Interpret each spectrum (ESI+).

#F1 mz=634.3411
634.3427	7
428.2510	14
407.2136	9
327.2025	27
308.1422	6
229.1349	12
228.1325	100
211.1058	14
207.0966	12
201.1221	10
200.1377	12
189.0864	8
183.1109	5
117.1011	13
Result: Ion C26H48N7O11+, likely [M+H]+ of C26H47N7O11; structure open. Class: Carboxylic acids and derivatives. Confidence 0.98. Eluted at 1.1 min.
Peaks: 117.1011 C5H13N2O+; 183.1109 C9H15N2O2+; 200.1377 C9H18N3O2+; 201.1221 C9H17N2O3+; 211.1058 C10H15N2O3+; 228.1325 C10H18N3O3+; 327.2025 C20H27N2O2+; 407.2136 C21H31N2O6+; 428.2510 C24H34N3O4+
Chance of each structure for C26H47N7O11 [M+H]+: CC(C)C(N)C(=O)NC(CCC(N)=O)C(=O)NC(C(=O)NC(C(=O)NC(CO)C(=O)NC(C(=O)O)C(C)O)C(C)O)C(C)C (in silico) (0.17); other (0.83)

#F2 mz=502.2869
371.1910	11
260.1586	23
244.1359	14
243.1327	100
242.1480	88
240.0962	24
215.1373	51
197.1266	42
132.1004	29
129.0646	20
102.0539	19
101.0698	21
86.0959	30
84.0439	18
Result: Composition C22H40N5O8+; not identified further. Confidence 0.96. Eluted at 2.8 min.
Peaks: 84.0439 C4H6NO+; 86.0959 C5H12N+; 101.0698 C4H9N2O+; 102.0539 C4H8NO2+; 129.0646 C5H9N2O2+; 132.1004 C6H14NO2+; 197.1266 C10H17N2O2+; 215.1373 C10H19N2O3+; 240.0962 C10H14N3O4+; 242.1480 C11H20N3O3+; 243.1327 C11H19N2O4+; 260.1586 C11H22N3O4+

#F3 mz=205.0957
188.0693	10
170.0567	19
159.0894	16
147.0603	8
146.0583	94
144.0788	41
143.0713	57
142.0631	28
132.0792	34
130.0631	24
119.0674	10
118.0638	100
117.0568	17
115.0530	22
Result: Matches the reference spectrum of Tryptophan. Formula C11H12N2O2, ion [M+H]+, structure NC(Cc1c[nH]c2ccccc12)C(=O)O. Compound class: Indoles and derivatives. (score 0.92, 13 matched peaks). Eluted at 1.0 min.
Peaks: 115.0530 C9H7+; 118.0638 C8H8N+ (piece *c1c[nH]c2ccccc12); 130.0631 C9H8N+ indolylmethyl (quinolinium); 132.0792 C9H10N+ (piece *Cc1c[nH]c2ccccc12); 142.0631 C10H8N+; 144.0788 C10H10N+; 146.0583 C9H8NO+; 159.0894 C10H11N2+ tryptophan immonium; 188.0693 C11H10NO2+

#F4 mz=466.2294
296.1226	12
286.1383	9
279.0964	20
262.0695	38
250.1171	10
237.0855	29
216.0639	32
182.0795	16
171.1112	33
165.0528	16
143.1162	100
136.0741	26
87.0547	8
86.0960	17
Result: Ion C21H32N5O7+, likely [M+H]+ of C21H31N5O7; structure open. Class: Polypeptides. Confidence 0.92. Eluted at 2.7 min.
Peaks: 86.0960 C5H12N+; 87.0547 C3H7N2O+; 143.1162 C7H15N2O+; 165.0528 C9H9O3+; 171.1112 C8H15N2O2+; 182.0795 C9H12NO3+; 216.0639 C12H10NO3+; 237.0855 C11H13N2O4+; 250.1171 C12H16N3O3+; 262.0695 C13H12NO5+
Chance of each structure for C21H31N5O7 [M+H]+: CC(C)CC(NC(=O)CN)C(=O)NC(CC(N)=O)C(=O)NC(Cc1ccc(O)cc1)C(=O)O (in silico) (0.17); CCC(C)C(NC(=O)CN)C(=O)NC(CC(N)=O)C(=O)NC(Cc1ccc(O)cc1)C(=O)O (in silico) (0.03); other (0.80)

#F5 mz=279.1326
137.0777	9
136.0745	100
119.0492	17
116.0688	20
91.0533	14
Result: Neutral formula C14H18N2O4 ([M+H]+); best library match tyrosyl-proline, SMILES NC(Cc1ccc(O)cc1)C(=O)N1CCCC1C(=O)O. (Carboxylic acids and derivatives). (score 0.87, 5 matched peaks). Eluted at 0.8 min.
Peaks: 91.0533 C7H7+ benzyl/tropylium; 116.0688 C5H10NO2+ (piece *N1CCCC1C(=O)O); 119.0492 C8H7O+

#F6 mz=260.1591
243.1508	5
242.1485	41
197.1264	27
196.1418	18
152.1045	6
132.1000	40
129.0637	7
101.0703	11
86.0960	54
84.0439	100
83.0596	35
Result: Level 3: related to the [M+H]+ ion of gamma-Glutamylleucine, CC(C)CC(NC(=O)CCC(N)C(=O)O)C(=O)O, with +HN -O (-0.9840 Da). That gives C11H21N3O4 ([M+H]+). The formula is firmer than the structure. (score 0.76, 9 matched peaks). Eluted at 0.7 min.
Peaks: 83.0596 C4H7N2+; 84.0439 C4H6NO+; 86.0960 C5H12N+; 101.0703 C4H9N2O+; 129.0637 C5H9N2O2+; 132.1000 C6H14NO2+; 152.1045 C9H14NO+; 197.1264 C10H17N2O2+; 242.1485 C11H20N3O3+

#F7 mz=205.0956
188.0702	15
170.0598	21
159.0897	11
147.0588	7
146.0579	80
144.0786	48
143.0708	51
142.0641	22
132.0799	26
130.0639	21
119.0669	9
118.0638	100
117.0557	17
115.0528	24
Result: Putatively Tryptophan (C11H12N2O2, [M+H]+): OC(=O)C(N)Cc1c[nH]c2ccccc12. Compound class: Organoheterocyclic compounds > Indoles and derivatives. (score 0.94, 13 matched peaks). Eluted at 1.7 min.
Peaks: 115.0528 C9H7+; 118.0638 C8H8N+ (piece *c1c[nH]c2ccccc12); 130.0639 C9H8N+ indolylmethyl (quinolinium); 132.0799 C9H10N+ (piece *Cc1c[nH]c2ccccc12); 142.0641 C10H8N+; 144.0786 C10H10N+; 146.0579 C9H8NO+; 159.0897 C10H11N2+ tryptophan immonium; 188.0702 C11H10NO2+

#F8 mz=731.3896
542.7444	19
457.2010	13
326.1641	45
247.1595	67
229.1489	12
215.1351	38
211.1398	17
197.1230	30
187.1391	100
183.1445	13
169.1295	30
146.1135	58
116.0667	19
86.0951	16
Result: Best formula C41H47FN10O2 as [M+H]+; not identified further. Eluted at 4.1 min.
Peaks: 86.0951 C5H12N+

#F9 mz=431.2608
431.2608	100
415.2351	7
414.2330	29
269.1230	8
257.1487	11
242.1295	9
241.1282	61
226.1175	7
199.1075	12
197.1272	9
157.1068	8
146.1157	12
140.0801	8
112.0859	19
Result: Ion C18H35N6O6+, likely [M+H]+ of C18H34N6O6; structure open. Class: Polypeptides. Confidence 0.98. Eluted at 1.6 min.
Peaks: 112.0859 C5H10N3+; 140.0801 C6H10N3O+; 146.1157 C7H16NO2+; 157.1068 C6H13N4O+; 197.1272 C10H17N2O2+; 414.2330 C18H32N5O6+; 431.2608 C18H35N6O6+ precursor

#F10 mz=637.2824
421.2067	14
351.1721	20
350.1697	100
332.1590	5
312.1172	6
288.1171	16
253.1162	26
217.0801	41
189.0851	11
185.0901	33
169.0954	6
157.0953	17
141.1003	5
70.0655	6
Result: Ion C28H41N6O11+, likely [M+H]+ of C28H40N6O11; structure open. Class: Polypeptides. Confidence 0.98. Eluted at 3.0 min.
Peaks: 70.0655 C4H8N+; 141.1003 C7H13N2O+; 157.0953 C7H13N2O2+; 169.0954 C8H13N2O2+; 185.0901 C8H13N2O3+; 288.1171 C11H18N3O6+
Chance of each structure for C28H40N6O11 [M+H]+: CC(NC(=O)C(CC(=O)O)NC(=O)C(N)C(C)O)C(=O)N1CCCC1C(=O)NC(CO)C(=O)NC(Cc1ccccc1)C(=O)O (in silico) (0.10); other (0.90)

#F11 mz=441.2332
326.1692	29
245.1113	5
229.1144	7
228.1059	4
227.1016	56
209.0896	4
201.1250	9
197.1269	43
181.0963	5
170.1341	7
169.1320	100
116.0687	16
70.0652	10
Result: Ion C20H33N4O7+, likely [M+H]+ of C20H32N4O7; structure open. Class: Polypeptides. Confidence 0.99. Eluted at 1.2 min.
Peaks: 70.0652 C4H8N+; 116.0687 C5H10NO2+; 169.1320 C9H17N2O+; 181.0963 C9H13N2O2+; 197.1269 C10H17N2O2+; 201.1250 C14H17O+; 209.0896 C10H13N2O3+; 227.1016 C10H15N2O4+; 229.1144 C10H17N2O4+; 245.1113 C10H17N2O5+; 326.1692 C15H24N3O5+
Chance of each structure for C20H32N4O7 [M+H]+: CC(C)C(NC(=O)C1CCCN1)C(=O)NC(CCC(=O)O)C(=O)N1CCCC1C(=O)O (in silico) (0.22); other (0.78)

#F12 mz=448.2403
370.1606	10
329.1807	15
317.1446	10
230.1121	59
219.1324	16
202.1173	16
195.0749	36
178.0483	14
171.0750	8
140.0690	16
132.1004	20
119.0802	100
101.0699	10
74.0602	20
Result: Ion C18H34N5O8+, likely [M+H]+ of C18H33N5O8; structure open. Confidence 0.99. Eluted at 1.0 min.
Peaks: 74.0602 C3H8NO+; 101.0699 C4H9N2O+; 119.0802 C4H11N2O2+; 132.1004 C6H14NO2+; 140.0690 C7H10NO2+; 171.0750 C7H11N2O3+; 178.0483 C9H8NO3+; 195.0749 C9H11N2O3+; 202.1173 C8H16N3O3+; 219.1324 C9H19N2O4+; 230.1121 C9H16N3O4+
Chance of each structure for C18H33N5O8 [M+H]+: CC(C)CC(NC(=O)C(CO)NC(=O)C(CCC(N)=O)NC(=O)C(N)C(C)O)C(=O)O (in silico) (0.15); CCC(C)C(NC(=O)C(CO)NC(=O)C(CCC(N)=O)NC(=O)C(N)C(C)O)C(=O)O (in silico) (0.05); other (0.80)

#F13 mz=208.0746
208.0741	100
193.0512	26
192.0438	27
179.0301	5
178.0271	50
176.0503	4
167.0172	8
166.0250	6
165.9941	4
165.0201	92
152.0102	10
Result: Precursor ion composition C14H10NO+; no structure assigned. Eluted at 5.2 min.

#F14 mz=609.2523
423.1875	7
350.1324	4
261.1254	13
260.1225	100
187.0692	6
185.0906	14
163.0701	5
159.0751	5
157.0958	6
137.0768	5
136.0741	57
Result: Ion C26H37N6O11+, likely [M+H]+ of C26H36N6O11; structure open. Class: Polypeptides. Confidence 0.98. Eluted at 1.0 min.
Peaks: 157.0958 C7H13N2O2+; 159.0751 C6H11N2O3+; 185.0906 C8H13N2O3+; 260.1225 C10H18N3O5+; 423.1875 C24H27N2O5+

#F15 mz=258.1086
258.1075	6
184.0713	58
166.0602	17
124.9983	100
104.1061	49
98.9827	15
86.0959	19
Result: Neutral formula C8H20NO6P ([M+H]+); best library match Glycero-3-phosphocholine, SMILES C[N+](C)(C)CCOP(=O)([O-])OCC(O)CO. (Lipids and lipid-like molecules > Glycerophospholipids). Eluted at 0.3 min.
Peaks: 86.0959 C5H12N+; 98.9827 H4O4P+; 104.1061 C5H14NO+ choline; 124.9983 C2H6O4P+; 166.0602 C5H13NO3P+ (piece *P(=O)([O-])OCC[N+](C)(C)C); 184.0713 C5H15NO4P+ phosphocholine head group; 258.1075 C8H21NO6P+ precursor

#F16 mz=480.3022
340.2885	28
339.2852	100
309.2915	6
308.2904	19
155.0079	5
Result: Ion C23H47NO7P+, likely [M+H]+ of C23H46NO7P; structure open. Class: Glycerophospholipids. Confidence 0.96. Eluted at 6.6 min.
Peaks: 155.0079 C3H8O5P+; 308.2904 C20H38NO+; 339.2852 C21H39O3+

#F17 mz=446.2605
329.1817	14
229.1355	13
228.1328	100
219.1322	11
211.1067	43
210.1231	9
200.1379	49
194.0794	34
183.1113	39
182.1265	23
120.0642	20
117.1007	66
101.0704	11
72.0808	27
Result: Ion C19H36N5O7+, likely [M+H]+ of C19H35N5O7; structure open. Confidence 0.97. Eluted at 0.9 min.
Peaks: 72.0808 C4H10N+; 101.0704 C4H9N2O+; 117.1007 C5H13N2O+; 120.0642 C4H10NO3+; 182.1265 C9H16N3O+; 183.1113 C9H15N2O2+; 194.0794 C10H12NO3+; 200.1379 C9H18N3O2+; 211.1067 C10H15N2O3+; 219.1322 C9H19N2O4+; 228.1328 C10H18N3O3+
Chance of each structure for C19H35N5O7 [M+H]+: CC(C)C(N)C(=O)NC(CCC(N)=O)C(=O)NC(C(=O)NC(C(=O)O)C(C)O)C(C)C (in silico) (0.19); other (0.81)

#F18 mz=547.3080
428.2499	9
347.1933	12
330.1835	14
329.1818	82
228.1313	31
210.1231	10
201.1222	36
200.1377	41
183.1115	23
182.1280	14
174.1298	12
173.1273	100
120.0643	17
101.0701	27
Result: Ion C23H43N6O9+, likely [M+H]+ of C23H42N6O9; structure open. Class: Carboxylic acids and derivatives. Confidence 0.94. Eluted at 1.3 min.
Peaks: 101.0701 C4H9N2O+; 120.0643 C4H10NO3+; 173.1273 C8H17N2O2+; 183.1115 C9H15N2O2+; 200.1377 C9H18N3O2+; 201.1222 C9H17N2O3+; 228.1313 C10H18N3O3+
Chance of each structure for C23H42N6O9 [M+H]+: CC(C)C(NC(=O)C(CCC(N)=O)NC(=O)C(NC(=O)C(N)C(C)O)C(C)C)C(=O)NC(C(=O)O)C(C)O (in silico) (0.18); other (0.82)

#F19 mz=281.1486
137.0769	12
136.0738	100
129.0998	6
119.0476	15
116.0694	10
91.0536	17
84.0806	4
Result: Formula C14H20N2O4, ion [M+H]+. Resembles Tyrosyl-Valine (c1(CC(N)C(=O)NC(C(=O)O)C(C)C)ccc(O)cc1) but not peak for peak; possibly an isomer. Belongs to Organic acids and derivatives / Carboxylic acids and derivatives. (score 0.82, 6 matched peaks). Eluted at 0.7 min.
Peaks: 91.0536 C7H7+; 116.0694 C5H10NO2+; 119.0476 C8H7O+

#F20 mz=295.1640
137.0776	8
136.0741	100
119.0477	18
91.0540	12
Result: H-Tyr-Leu-OH, C15H22N2O4, [M+H]+, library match (level 2). SMILES CC(C)CC(NC(=O)C(N)Cc1ccc(O)cc1)C(=O)O The spectrum does not separate it from H-Tyr-Ile-OH (CCC(C)C(NC(=O)C(N)Cc1ccc(O)cc1)C(=O)O). Compound class: Organic acids and derivatives > Carboxylic acids and derivatives. Eluted at 2.2 min.
Peaks: 91.0540 C7H7+; 119.0477 C8H7O+

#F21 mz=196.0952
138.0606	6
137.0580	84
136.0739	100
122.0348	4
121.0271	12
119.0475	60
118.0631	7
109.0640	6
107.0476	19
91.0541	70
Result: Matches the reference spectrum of Tyrosine methyl ester. Formula C10H13NO3, ion [M+H]+, structure COC(=O)C(N)Cc1ccc(O)cc1. Class: Organic acids and derivatives > Carboxylic acids and derivatives. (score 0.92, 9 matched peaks). Eluted at 0.7 min.
Peaks: 91.0541 C7H7+ benzyl/tropylium; 107.0476 C7H7O+ hydroxybenzyl; 109.0640 C7H9O+ (piece *Cc1ccc(O)cc1); 118.0631 C8H8N+; 119.0475 C8H7O+; 121.0271 C7H5O2+; 137.0580 C8H9O2+

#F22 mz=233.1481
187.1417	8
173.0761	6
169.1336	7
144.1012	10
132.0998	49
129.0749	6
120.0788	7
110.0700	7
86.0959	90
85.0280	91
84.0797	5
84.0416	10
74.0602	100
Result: Formula C10H20N2O4, ion [M+H]+. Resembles Threonylleucine (CC(C)CC(NC(=O)C(N)C(C)O)C(=O)O) but not peak for peak; possibly an isomer. Alternative with the same formula: Thr-Ile (CCC(C)C(NC(=O)C(N)C(C)O)C(=O)O). (Organic acids and derivatives > Carboxylic acids and derivatives). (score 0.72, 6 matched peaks). Eluted at 0.7 min.
Peaks: 74.0602 C3H8NO+; 84.0797 C5H10N+; 85.0280 C4H5O2+; 86.0959 C5H12N+; 132.0998 C6H14NO2+; 187.1417 C9H19N2O2+

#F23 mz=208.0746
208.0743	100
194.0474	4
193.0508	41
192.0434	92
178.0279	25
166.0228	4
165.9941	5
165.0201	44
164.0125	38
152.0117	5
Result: C14H10NO+ fits the precursor and fragments; [M+H]+ of C14H9NO. Structure not assigned. Eluted at 5.4 min.

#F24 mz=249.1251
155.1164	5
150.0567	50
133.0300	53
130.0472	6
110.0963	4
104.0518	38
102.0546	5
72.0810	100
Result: Level 3: C10H20N2O3S | [M+H]+ | CSCCC(NC(=O)C(N)C(C)C)C(=O)O or isomer. Belongs to Carboxylic acids and derivatives. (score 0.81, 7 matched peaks). Eluted at 0.6 min.
Peaks: 72.0810 C4H10N+; 102.0546 C4H8NO2+; 104.0518 C4H10NS+; 130.0472 C5H8NO3+; 133.0300 C5H9O2S+; 150.0567 C5H12NO2S+; 155.1164 C8H15N2O+

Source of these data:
Sample origin: Mus musculus
Acquired on: impact
Study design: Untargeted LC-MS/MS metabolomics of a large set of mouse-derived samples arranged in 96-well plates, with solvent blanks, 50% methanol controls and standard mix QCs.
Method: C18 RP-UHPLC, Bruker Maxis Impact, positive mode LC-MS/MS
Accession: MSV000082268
